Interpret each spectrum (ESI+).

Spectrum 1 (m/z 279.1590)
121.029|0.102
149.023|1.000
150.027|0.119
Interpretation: C16H23O4+; most likely C16H22O4 as [M+H]+. No structure assigned. Class: Benzene and substituted derivatives. RT = 7.2 min.
Structure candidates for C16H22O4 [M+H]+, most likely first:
- Octyl hydrogen phthalate, CCCCCCCCOC(=O)c1ccccc1C(=O)O 0.25
- Dibutyl phthalate, CCCCOC(=O)c1ccccc1C(=O)OCCCC 0.12
- Diisobutyl phthalate, CC(C)COC(=O)c1ccccc1C(=O)OCC(C)C 0.10
- 1-O-ethyl 2-O-hexyl benzene-1,2-dicarboxylate, CCCCCCOC(=O)c1ccccc1C(=O)OCC (in silico) 0.03
- not listed 0.50

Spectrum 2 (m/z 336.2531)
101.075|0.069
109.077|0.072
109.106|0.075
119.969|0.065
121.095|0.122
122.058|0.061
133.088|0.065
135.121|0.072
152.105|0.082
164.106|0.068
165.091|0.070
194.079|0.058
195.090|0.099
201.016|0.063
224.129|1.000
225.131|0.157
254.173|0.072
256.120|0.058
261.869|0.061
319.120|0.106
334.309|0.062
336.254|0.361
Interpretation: Main product ions: 224.129 C12H18NO3+, 165.091 C10H13O2+. Composition C20H34NO3+; not identified further. RT = 8.3 min

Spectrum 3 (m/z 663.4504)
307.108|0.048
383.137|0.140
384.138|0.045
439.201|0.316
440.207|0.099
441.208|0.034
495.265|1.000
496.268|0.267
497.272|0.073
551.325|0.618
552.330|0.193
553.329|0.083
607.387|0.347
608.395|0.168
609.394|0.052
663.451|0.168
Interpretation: Peaks explained: 495.265 C30H40O4P+, 439.201 C26H32O4P+. [M+H]+ of Tris(2,4-di-tert-butylphenyl)phosphate (C42H63O4P); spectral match. c1(C(C)(C)C)ccc(OP(=O)(Oc2ccc(C(C)(C)C)cc2C(C)(C)C)Oc2ccc(C(C)(C)C)cc2C(C)(C)C)c(C(C)(C)C)c1. Class: Organic acids and derivatives / Organic phosphoric acids and derivatives. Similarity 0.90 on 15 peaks. RT = 9.6 min

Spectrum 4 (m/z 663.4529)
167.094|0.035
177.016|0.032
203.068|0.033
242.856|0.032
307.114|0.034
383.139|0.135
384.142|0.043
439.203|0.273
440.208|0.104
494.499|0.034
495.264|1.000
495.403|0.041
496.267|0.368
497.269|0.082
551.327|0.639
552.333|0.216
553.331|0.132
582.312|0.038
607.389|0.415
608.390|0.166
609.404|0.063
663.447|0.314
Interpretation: Main product ions: 607.389 C38H56O4P+, 551.327 C34H48O4P+, 495.264 C30H40O4P+. Neutral formula C42H63O4P ([M+H]+); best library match Tris(2,4-di-tert-butylphenyl)phosphate, SMILES CC(C)(C)c1ccc(OP(=O)(Oc2ccc(C(C)(C)C)cc2C(C)(C)C)Oc2ccc(C(C)(C)C)cc2C(C)(C)C)c(C(C)(C)C)c1. A positional isomer or stereoisomer could give the same spectrum. (Organic acids and derivatives > Organic phosphoric acids and derivatives). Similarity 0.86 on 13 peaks. RT = 9.5 min

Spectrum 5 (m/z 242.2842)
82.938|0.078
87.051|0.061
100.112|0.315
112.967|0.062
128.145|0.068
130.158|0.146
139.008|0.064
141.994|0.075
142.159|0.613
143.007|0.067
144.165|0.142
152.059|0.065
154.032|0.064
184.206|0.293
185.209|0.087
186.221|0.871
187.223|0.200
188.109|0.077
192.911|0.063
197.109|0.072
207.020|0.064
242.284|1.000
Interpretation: Composition C16H36N+; not identified further. Class: Organonitrogen compounds. RT = 5.0 min

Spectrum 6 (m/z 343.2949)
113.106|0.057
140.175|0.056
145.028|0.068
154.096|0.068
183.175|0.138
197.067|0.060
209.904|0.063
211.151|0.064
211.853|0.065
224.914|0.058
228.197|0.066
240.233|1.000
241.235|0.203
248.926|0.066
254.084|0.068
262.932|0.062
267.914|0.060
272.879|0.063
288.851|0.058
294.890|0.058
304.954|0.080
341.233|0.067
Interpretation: Assigned ions: 240.233 C15H30NO+, 183.175 C12H23O+, 113.106 C6H13N2+. Composition C19H39N2O3+; not identified further. Class: Carboxylic acids and derivatives. RT = 5.4 min

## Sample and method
Sample origin: Rattus norvegicus
Acquired on: maXis
Preparation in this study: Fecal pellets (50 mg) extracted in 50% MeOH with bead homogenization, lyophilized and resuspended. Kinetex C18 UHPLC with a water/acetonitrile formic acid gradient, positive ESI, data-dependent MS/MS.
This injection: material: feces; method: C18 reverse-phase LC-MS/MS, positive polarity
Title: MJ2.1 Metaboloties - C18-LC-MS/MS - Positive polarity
